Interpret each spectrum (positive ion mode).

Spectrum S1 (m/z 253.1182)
84.9603; 2 / 87.0558; 4 / 120.0810; 100 C8H10N+ / 131.0495; 3 / 137.0654; 3 / 144.0809; 3 / 149.0598; 2 / 162.0914; 3
166.0863; 79 C9H12NO2+ (C3H5NO2 lost) / 189.0070; 3 / 205.0687; 3 / 207.0178; 4 / 207.1128; 29 C11H15N2O2+ (CH2O2 lost) / 217.0690; 2 / 235.1081; 10 C12H15N2O3+ (H2O lost) / 253.1188; 22 C12H17N2O4+ precursor
What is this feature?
[M+H]+ of C12H16N2O4: Ser-phe, NC(CO)C(=O)NC(Cc1ccccc1)C(=O)O, or an isomer much like it. Class: Carboxylic acids and derivatives. Estimated probability 0.91. tR 313 s.
Structure candidates for C12H16N2O4 [M+H]+, most likely first: Ser-phe, NC(CO)C(=O)NC(Cc1ccccc1)C(=O)O (0.91) | something else (0.09)

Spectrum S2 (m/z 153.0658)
71.0135; 2 / 79.0548; 3 / 83.0498; 3 / 85.0402; 8 C3H5N2O+ (C4H4O lost) / 97.0401; 48 C4H5N2O+ (C3H4O lost) / 97.0651; 2 / 107.0495; 4 / 107.0607; 2
110.0350; 2 / 111.0443; 3 / 111.0637; 4 / 125.0711; 100 C6H9N2O+ (CO lost) / 135.0437; 2 / 135.0550; 2 / 135.0914; 2 / 153.0653; 32 C7H9N2O2+ precursor
Best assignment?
Composition C7H9N2O2+; not identified further. Estimated probability 1.00. tR 312 s.

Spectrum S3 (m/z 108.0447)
79.0184; 1 / 80.0500; 59 C5H6N+ (CO lost) / 81.0340; 9 C5H5O+ (HCN lost) / 96.0448; 4 / 108.0447; 100 C6H6NO+ precursor
What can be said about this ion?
Composition C6H6NO+; not identified further. Estimated probability 1.00. tR 321 s.

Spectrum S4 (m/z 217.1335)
70.0658; 9 C4H8N+ / 72.0452; 1 C3H6NO+ / 86.0605; 1 C4H8NO+ / 91.0546; 1 C7H7+ / 104.0709; 1 / 114.0552; 2 / 118.0654; 15 C8H8N+ (C5H9NO lost) / 132.0809; 4 C9H10N+ (C4H7NO lost)
140.0707; 1 / 142.0862; 2 / 157.0414; 1 / 157.0760; 2 C10H9N2+ (C3H8O lost) / 160.0969; 1 / 170.0964; 1 C12H12N+ (CH5NO lost) / 182.0965; 1 C13H12N+ (H2O + NH3 lost) / 187.1229; 14 C12H15N2+ (CH2O lost)
199.1230; 4 C13H15N2+ (H2O lost) / 217.1335; 100 C13H17N2O+ precursor
Identity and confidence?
Composition C13H17N2O+; not identified further. Estimated probability 0.98. tR 321 s.

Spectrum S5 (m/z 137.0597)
79.0549; 12 C6H7+ (C2H2O2 lost) / 81.0340; 2 / 81.0705; 36 C6H9+ (C2O2 lost) / 82.0658; 3 / 91.0548; 100 C7H7+ (CH2O2 lost) / 92.0499; 3 / 93.0705; 9 C7H9+ (CO2 lost) / 94.0656; 11
95.0497; 10 C6H7O+ (C2H2O lost) / 95.0608; 2 / 95.0861; 2 / 109.0652; 21 C7H9O+ (CO lost) / 109.0764; 22 / 119.0243; 52 / 119.0494; 24 C8H7O+ (H2O lost) / 119.0606; 6
120.0447; 25 / 137.0598; 31 C8H9O2+ precursor
Annotation?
Ion C8H9O2+, likely [M+H]+ of C8H8O2; structure open. Estimated probability 0.91. tR 319 s.
Structure candidates for C8H8O2 [M+H]+, most likely first: Phenylacetic acid, O=C(O)Cc1ccccc1 (0.25) | 3-(5-Methyl-2-furyl)prop-2-enal, Cc1ccc(C=CC=O)o1 (0.05) | something else (0.70)

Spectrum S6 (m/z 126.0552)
70.0657; 1 C4H8N+ (C2O2 lost) / 78.0344; 1 C5H4N+ (CH4O2 lost) / 79.0549; 1 / 80.0501; 3 C5H6N+ (CH2O2 lost) / 81.0341; 2 C5H5O+ (CH3NO lost) / 81.0704; 3 / 83.0499; 1 / 83.0690; 1
83.0861; 4 / 84.0450; 24 C4H6NO+ (C2H2O lost) / 84.0813; 9 / 84.9603; 13 / 96.0447; 1 C5H6NO+ (CH2O lost) / 98.0605; 3 C5H8NO+ (CO lost) / 98.0685; 1 / 102.9706; 4
108.0447; 21 C6H6NO+ (H2O lost) / 109.0285; 1 / 109.0651; 2 / 111.0318; 4 C5H5NO2+• / 120.9811; 3 / 126.0551; 100 C6H8NO2+ precursor
Identity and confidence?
Ion C6H8NO2+, likely [M+H]+ of C6H7NO2; structure open. Estimated probability 0.92. tR 306 s.
Structure candidates for C6H7NO2 [M+H]+, most likely first: 1-(3-hydroxy-1H-pyrrol-2-yl)ethanone, CC(=O)c1[nH]ccc1O (0.04) | CC(=O)c1cc[nH]c1O (in silico) (0.04) | 1-(5-hydroxy-1H-pyrrol-2-yl)ethanone, CC(=O)c1ccc(O)[nH]1 (0.04) | something else (0.88)

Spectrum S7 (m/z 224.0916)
81.0343; 3 / 93.0704; 3 / 114.0551; 3 / 121.0649; 14 C8H9O+ / 122.0608; 4 / 124.0396; 3 / 125.0711; 4 / 128.0705; 6 C6H10NO2+ (C5H4O2 lost)
136.0757; 12 C8H10NO+ (C3H4O3 lost) / 146.0596; 5 C9H8NO+ (C2H6O3 lost) / 148.0757; 3 / 150.0559; 3 / 160.0750; 4 / 164.0705; 93 C9H10NO2+ (C2H4O2 lost) / 178.0722; 8 / 178.0864; 13 C10H12NO2+ (CH2O2 lost)
188.0709; 5 C11H10NO2+ (2 H2O lost) / 195.0758; 10 / 196.0966; 3 / 206.0809; 24 C11H12NO3+ (H2O lost) / 206.1178; 5 / 224.0918; 100 C11H14NO4+ precursor
Identity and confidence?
Ion C11H14NO4+, likely [M+H]+ of C11H13NO4; structure open. Estimated probability 0.73. tR 296 s.

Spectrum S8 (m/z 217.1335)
70.0658; 12 C4H8N+ / 72.0813; 1 C4H10N+ / 84.0449; 1 C4H6NO+ / 86.0606; 4 C4H8NO+ / 91.0547; 1 C7H7+ / 98.0604; 2 C5H8NO+ / 112.0761; 3 C6H10NO+ / 118.0654; 14 C8H8N+ (C5H9NO lost)
124.0758; 1 C7H10NO+ (C6H7N lost) / 128.0707; 2 / 132.0808; 3 C9H10N+ (C4H7NO lost) / 142.0861; 6 / 144.0659; 2 / 157.0416; 5 / 157.0758; 3 C10H9N2+ (C3H8O lost) / 158.0815; 1
182.0962; 2 C13H12N+ (H2O + NH3 lost) / 186.0867; 1 / 187.1229; 14 C12H15N2+ (CH2O lost) / 199.0855; 3 / 199.1232; 4 C13H15N2+ (H2O lost) / 217.1335; 100 C13H17N2O+ precursor
Annotation?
Composition C13H17N2O+; not identified further. Estimated probability 0.98. tR 297 s.

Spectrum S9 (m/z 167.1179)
82.0531; 1 / 82.0658; 9 C5H8N+ (C4H7NO lost) / 84.9603; 1 / 93.0704; 1 C7H9+ (C2H6N2O lost) / 107.0608; 1 C6H7N2+ (C3H8O lost) / 107.9064; 4 / 111.0920; 3 C6H11N2+ (C3H4O lost) / 113.9639; 2
121.0661; 1 / 121.0761; 1 C7H9N2+ (C2H6O lost) / 121.0844; 2 / 124.0633; 5 C6H8N2O+• / 125.0711; 1 C6H9N2O+ (C3H6 lost) / 125.1075; 13 C7H13N2+ (C2H2O lost) / 125.9168; 2 / 131.9741; 1
139.0502; 1 / 139.0865; 5 C7H11N2O+ (C2H4 lost) / 143.9272; 7 / 149.0709; 1 / 149.1073; 19 C9H13N2+ (H2O lost) / 167.1179; 100 C9H15N2O+ precursor
Which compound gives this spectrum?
Ion C9H15N2O+, likely [M+H]+ of C9H14N2O; structure open. Estimated probability 0.95. tR 305 s.
Structure candidates for C9H14N2O [M+H]+, most likely first: 1-[2-(2-methylpropyl)-1H-imidazol-5-yl]ethanone, CC(=O)c1cnc(CC(C)C)[nH]1 (0.10) | CCCCc1ncc(C(C)=O)[nH]1 (in silico) (0.10) | 1-[5-(2-methylpropyl)-1H-pyrazol-3-yl]ethanone, CC(=O)c1cc(CC(C)C)[nH]n1 (0.04) | something else (0.76)

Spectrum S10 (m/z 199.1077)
70.0658; 11 C4H8N+ / 108.0686; 3 / 109.0764; 16 C6H9N2+ (C3H6O3 lost) / 121.0762; 65 C7H9N2+ (C2H6O3 lost) / 125.0711; 14 C6H9N2O+ (C3H6O2 lost) / 133.0761; 14 C8H9N2+ (CH6O3 lost) / 134.0840; 3 / 135.0917; 56 C8H11N2+ (CH2O2 + H2O lost)
137.0710; 13 C7H9N2O+ (C2H6O2 lost) / 140.0700; 2 / 145.0760; 10 C9H9N2+ (3 H2O lost) / 151.0866; 7 C8H11N2O+ (CH4O2 lost) / 153.1022; 14 C8H13N2O+ (CH2O2 lost) / 163.0865; 100 C9H11N2O+ (2 H2O lost) / 181.0971; 61 C9H13N2O2+ (H2O lost) / 199.1078; 79 C9H15N2O3+ precursor
Annotation?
Ion C9H15N2O3+, likely [M+H]+ of C9H14N2O3; structure open. Class: Diazines. Estimated probability 0.99. tR 307 s.
Structure candidates for C9H14N2O3 [M+H]+, most likely first: 2-Methyl-3-(2',3',4'-trihydroxybutyl)pyrazine, Cc1nccnc1CC(O)C(O)CO (0.26) | 4-(6-methylpyrazin-2-yl)butane-1,2,3-triol, Cc1cncc(CC(O)C(O)CO)n1 (0.22) | something else (0.52)

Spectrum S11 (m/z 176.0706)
86.0606; 3 / 91.0296; 3 / 120.0809; 2 / 130.0652; 100 C9H8N+ (CH2O2 lost) / 148.0758; 10 C9H10NO+ (CO lost) / 149.0709; 5 / 149.0823; 6 / 150.0663; 7
158.0600; 64 C10H8NO+ (H2O lost) / 159.0664; 3 / 176.0705; 86 C10H10NO2+ precursor
Which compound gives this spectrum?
Composition C10H10NO2+; not identified further. Estimated probability 1.00. tR 318 s.

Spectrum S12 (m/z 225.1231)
107.0492; 3 / 124.0755; 3 / 125.0709; 9 C6H9N2O+ / 134.0600; 34 C8H8NO+ (C3H9NO2 lost) / 137.0600; 3 / 140.0706; 13 C7H10NO2+ (C4H7NO lost) / 151.0866; 7 C8H11N2O+ (C3H6O2 lost) / 152.0706; 100 C8H10NO2+ (C3H7NO lost)
161.1071; 21 C10H13N2+ (CH2O2 + H2O lost) / 164.0703; 4 / 165.0753; 9 / 169.0973; 7 C8H13N2O2+ (C3H4O lost) / 177.0549; 3 / 179.0821; 5 C9H11N2O2+ (C2H6O lost) / 179.1182; 6 C10H15N2O+ (CH2O2 lost) / 189.0540; 4
189.1026; 3 / 193.0496; 5 / 197.0930; 3 / 207.0775; 6 / 207.1127; 43 C11H15N2O2+ (H2O lost) / 225.1234; 78 C11H17N2O3+ precursor
Annotation?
Ion C11H17N2O3+, likely [M+H]+ of C11H16N2O3; structure open. Estimated probability 0.96. tR 303 s.

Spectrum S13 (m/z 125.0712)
79.0549; 12 / 80.0502; 3 / 81.0453; 2 / 82.0532; 20 / 82.0657; 100 C5H8N+ (HNCO lost) / 83.0497; 19 C5H7O+ (CH2N2 lost) / 95.0497; 3 / 97.0289; 5
97.0400; 3 / 97.0653; 30 / 107.0608; 10 C6H7N2+ (H2O lost) / 108.0448; 10 C6H6NO+ (NH3 lost) / 125.0711; 42 C6H9N2O+ precursor
Identity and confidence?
Composition C6H9N2O+; not identified further. Estimated probability 0.98. tR 308 s.

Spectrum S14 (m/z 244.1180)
72.0449; 4 C3H6NO+ / 84.0813; 11 C5H10N+ / 97.0289; 20 C5H5O2+ / 99.0445; 4 C5H7O2+ / 100.0761; 46 C5H10NO+ / 107.0609; 5 / 109.0288; 5 C6H5O2+ / 110.0603; 4 C6H8NO+
112.0760; 36 C6H10NO+ / 114.0553; 5 C5H8NO2+ / 124.0756; 7 C7H10NO+ / 136.0755; 7 C8H10NO+ / 162.0924; 3 C10H12NO+ (CH6O4 lost) / 164.0705; 11 C9H10NO2+ (C2H8O3 lost) / 180.1016; 3 C10H14NO2+ (CH2O2 + H2O lost) / 190.0867; 3
196.0971; 14 C10H14NO3+ (CH4O2 lost) / 198.0917; 9 / 199.1236; 4 / 208.0968; 70 C11H14NO3+ (2 H2O lost) / 226.1074; 27 C11H16NO4+ (H2O lost) / 244.1181; 100 C11H18NO5+ precursor
What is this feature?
Composition C11H18NO5+; not identified further. Estimated probability 0.99. tR 294 s.
Structure candidates for C11H19NO6 [M+H-H2O]+, most likely first: O=C1CCCCN1CC1(O)OC(CO)C(O)C1O (in silico) (0.09) | O=C1CCCCN1CC1(O)OCC(O)C(O)C1O (in silico) (0.04) | something else (0.87)

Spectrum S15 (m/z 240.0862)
70.0660; 23 C4H8N+ / 72.0816; 9 C4H10N+ / 81.0342; 10 C5H5O+ / 98.0607; 11 C5H8NO+ / 110.0608; 10 C6H8NO+ / 114.0554; 7 C5H8NO2+ / 121.0762; 8 / 122.0602; 10 C7H8NO+
148.0379; 7 / 148.0760; 9 C9H10NO+ (C2H4O4 lost) / 152.0704; 9 C8H10NO2+ (C3H4O3 lost) / 162.0556; 9 C9H8NO2+ (C2H6O3 lost) / 163.0402; 7 C9H7O3+ (C2H7NO2 lost) / 180.0659; 22 C9H10NO3+ (C2H4O2 lost) / 194.0824; 13 C10H12NO3+ (CH2O2 lost) / 195.1129; 10
204.0660; 9 C11H10NO3+ (2 H2O lost) / 212.0916; 30 C10H14NO4+ (CO lost) / 222.0762; 14 C11H12NO4+ (H2O lost) / 222.1133; 16 / 223.0611; 19 C11H11O5+ (NH3 lost) / 240.0860; 100 C11H14NO5+ precursor
Annotation?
Composition C11H14NO5+; not identified further. Estimated probability 0.99. tR 317 s.

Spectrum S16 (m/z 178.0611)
91.0547; 3 / 119.0494; 5 / 132.0557; 7 C7H6N3+ (CH2O2 lost) / 150.0915; 5 / 160.0506; 100 C8H6N3O+ (H2O lost) / 160.0758; 4 / 178.0611; 18 C8H8N3O2+ precursor
Best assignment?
Ion C8H8N3O2+, likely [M+H]+ of C8H7N3O2; structure open. Estimated probability 0.75. tR 304 s.

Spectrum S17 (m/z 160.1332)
70.0660; 7 C4H8N+ (C4H10O2 lost) / 72.0815; 7 C4H10N+ (C4H8O2 lost) / 79.0548; 7 C6H7+ (C2H11NO2 lost) / 81.0705; 62 C6H9+ (C2H9NO2 lost) / 83.0862; 10 C6H11+ (C2H7NO2 lost) / 86.0606; 33 C4H8NO+ (C4H10O lost) / 95.0861; 16 C7H11+ (CH7NO2 lost) / 99.0806; 7 C6H11O+ (C2H7NO lost)
100.0762; 8 C5H10NO+ (C3H8O lost) / 107.0860; 9 C8H11+ (2 H2O + NH3 lost) / 113.0964; 11 C7H13O+ (CH5NO lost) / 114.0554; 19 / 114.0916; 9 C6H12NO+ (C2H6O lost) / 114.1279; 27 C7H16N+ (CH2O2 lost) / 118.0653; 14 / 124.0760; 10
125.0965; 12 C8H13O+ (H2O + NH3 lost) / 130.0652; 11 / 130.1228; 100 C7H16NO+ (CH2O lost) / 132.0558; 7 / 142.1227; 53 C8H16NO+ (H2O lost) / 160.1332; 73 C8H18NO2+ precursor
Annotation?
Composition C8H18NO2+; not identified further. Estimated probability 1.00. tR 299 s.

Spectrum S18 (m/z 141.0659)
70.0658; 78 C4H8N+ (C2HNO2 lost) / 81.0341; 5 C5H5O+ (CH4N2O lost) / 95.0496; 8 / 95.0606; 2 / 95.0861; 2 / 97.0289; 4 C5H5O2+ (CH4N2 lost) / 99.0446; 3 / 113.0713; 100 C5H9N2O+ (CO lost)
123.0444; 5 / 123.0555; 3 / 141.0660; 42 C6H9N2O2+ precursor
What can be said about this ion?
Composition C6H9N2O2+; not identified further. Estimated probability 1.00. tR 309 s.

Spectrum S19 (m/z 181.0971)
70.0657; 5 C4H8N+ / 84.9603; 7 / 94.0658; 9 C6H8N+ (C3H5NO2 lost) / 95.0132; 7 C5H3O2+ (C4H10N2 lost) / 99.0444; 9 C5H7O2+ (C4H6N2 lost) / 110.0604; 15 C6H8NO+ (C3H5NO lost) / 120.0446; 4 C7H6NO+ (C2H7NO lost) / 121.0399; 6 C6H5N2O+ (C3H8O lost)
121.0763; 32 C7H9N2+ (C2H4O2 lost) / 122.0608; 5 C7H8NO+ (C2H5NO lost) / 123.0554; 5 C6H7N2O+ (C3H6O lost) / 125.0710; 5 C6H9N2O+ (C3H4O lost) / 135.0919; 12 C8H11N2+ (CH2O2 lost) / 138.0550; 34 C7H8NO2+ (C2H5N lost) / 139.0979; 5 / 149.0348; 7
153.0658; 21 C7H9N2O2+ (C2H4 lost) / 153.1012; 4 / 163.0865; 44 C9H11N2O+ (H2O lost) / 163.1228; 13 / 164.0340; 8 / 181.0969; 100 C9H13N2O2+ precursor
Which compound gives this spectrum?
Composition C9H13N2O2+; not identified further. Estimated probability 0.99. tR 312 s.

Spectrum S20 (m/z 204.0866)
84.0450; 68 C4H6NO+ / 86.0606; 46 C4H8NO+ / 88.0399; 11 C3H6NO2+ / 100.0397; 16 C4H6NO2+ / 101.0238; 20 C4H5O3+ / 102.0553; 23 C4H8NO2+ / 112.0398; 17 C5H6NO2+ (C3H8O3 lost) / 112.0760; 11 C6H10NO+ (C2H4O4 lost)
114.0553; 18 C5H8NO2+ (C3H6O3 lost) / 116.0712; 10 C5H10NO2+ (C3H4O3 lost) / 126.0552; 16 C6H8NO2+ (C2H6O3 lost) / 130.0504; 13 C5H8NO3+ (C3H6O2 lost) / 138.0551; 20 C7H8NO2+ (CH6O3 lost) / 140.0705; 76 C7H10NO2+ (CH2O2 + H2O lost) / 144.0655; 100 C6H10NO3+ (C2H4O2 lost) / 145.0761; 8
159.0921; 9 / 162.0765; 12 C6H12NO4+ (C2H2O lost) / 168.0655; 45 C8H10NO3+ (2 H2O lost) / 180.9847; 9 / 186.0763; 82 C8H12NO4+ (H2O lost) / 204.0848; 15 C8H14NO5+ precursor
Annotation?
Composition C8H14NO5+; not identified further. Estimated probability 1.00. tR 297 s.

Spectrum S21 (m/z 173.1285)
71.0499; 2 / 72.0451; 4 C3H6NO+ / 72.0815; 21 C4H10N+ / 74.0244; 5 / 81.0341; 5 / 90.9038; 3 / 95.0496; 5 / 109.0287; 3
113.0600; 10 / 113.1077; 4 C6H13N2+ (C2H4O2 lost) / 114.0917; 100 C6H12NO+ (C2H5NO lost) / 127.0391; 3 / 130.0864; 2 / 131.1180; 42 C6H15N2O+ (C2H2O lost) / 141.0546; 3 / 149.9403; 5
155.0340; 7 / 155.0704; 2 / 173.1286; 9 C8H17N2O2+ precursor
Annotation?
[M+H]+ of C8H16N2O2. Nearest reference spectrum N-(4-acetamidobutyl)acetamide, CC(=O)NCCCCNC(C)=O; the fit is partial, so an isomer is as likely. tR 309 s.

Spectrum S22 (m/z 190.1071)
70.0658; 3 / 84.0814; 58 C5H10N+ / 85.0654; 84 C5H9O+ / 100.0398; 4 C4H6NO2+ (C4H10O2 lost) / 100.0761; 4 C5H10NO+ (C3H6O3 lost) / 102.0918; 79 C5H12NO+ (C3H4O3 lost) / 107.0495; 17 C7H7O+ (CH9NO3 lost) / 107.9063; 11
113.9641; 4 / 125.9169; 6 / 126.0916; 2 / 130.0862; 3 / 131.9744; 3 / 143.9272; 10 / 144.0813; 8 / 144.1019; 100 C7H14NO2+ (CH2O2 lost)
148.0967; 26 C6H14NO3+ (C2H2O lost) / 148.9326; 4 / 162.1030; 3 / 166.9431; 19 / 172.0858; 3 / 172.0961; 8
Identity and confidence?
Composition C8H16NO4+; not identified further. Estimated probability 1.00. tR 304 s.

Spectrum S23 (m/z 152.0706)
92.0500; 2 / 92.9042; 3 / 96.0449; 3 / 96.0815; 2 / 106.0655; 4 / 109.0651; 5 C7H9O+ (HNCO lost) / 110.0604; 100 C6H8NO+ (C2H2O lost) / 116.9722; 2
124.0396; 5 C6H6NO2+ (C2H4 lost) / 124.0759; 12 C7H10NO+ (CO lost) / 134.0602; 8 C8H8NO+ (H2O lost) / 137.0839; 4 / 152.0707; 38 C8H10NO2+ precursor
What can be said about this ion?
Composition C8H10NO2+; not identified further. Estimated probability 1.00. tR 311 s.

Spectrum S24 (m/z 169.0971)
70.0658; 95 C4H8N+ (C4H5NO2 lost) / 72.0451; 9 C3H6NO+ (C5H7NO lost) / 96.0812; 4 C6H10N+ (C2H3NO2 lost) / 98.0605; 5 C5H8NO+ (C3H5NO lost) / 108.0448; 4 / 109.0481; 9 / 124.0759; 5 C7H10NO+ (CH3NO lost) / 126.0551; 8 C6H8NO2+ (C2H5N lost)
127.0586; 23 / 141.1022; 8 C7H13N2O+ (CO lost) / 145.9241; 2 / 169.0971; 100 C8H13N2O2+ precursor
What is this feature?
Composition C8H13N2O2+; not identified further. Class: Carboxylic acids and derivatives. Estimated probability 1.00. tR 305 s.

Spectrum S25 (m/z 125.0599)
71.0133; 2 / 79.0186; 7 C5H3O+ (C2H6O lost) / 79.0548; 84 C6H7+ (CH2O2 lost) / 80.0500; 5 / 81.0340; 5 C5H5O+ (C2H4O lost) / 81.0704; 22 C6H9+ (CO2 lost) / 82.0657; 48 / 83.0134; 5 C4H3O2+ (C3H6 lost)
83.0497; 63 C5H7O+ (C2H2O lost) / 95.0497; 14 C6H7O+ (CH2O lost) / 95.0606; 7 / 97.0289; 50 C5H5O2+ (C2H4 lost) / 97.0652; 100 C6H9O+ (CO lost) / 107.0499; 11 C7H7O+ (H2O lost) / 107.0608; 43 / 107.0860; 2
113.0432; 2 / 125.0600; 81 C7H9O2+ precursor
Best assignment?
Composition C7H9O2+; not identified further. Estimated probability 1.00. tR 296 s.

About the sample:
Sample origin: Streptomyces sp. 11-1-2
MS platform: Q Exactive
Strain: 11-1-2
Genotype: wild type
Time: 14 days
Material: agar culture ethyl acetate extract
Medium: modified maltose-yeast extract-malt extract agar
Dataset: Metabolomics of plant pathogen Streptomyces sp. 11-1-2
Tags: Streptomyces, Phytotoxin, Plant pathogen, metabolomics
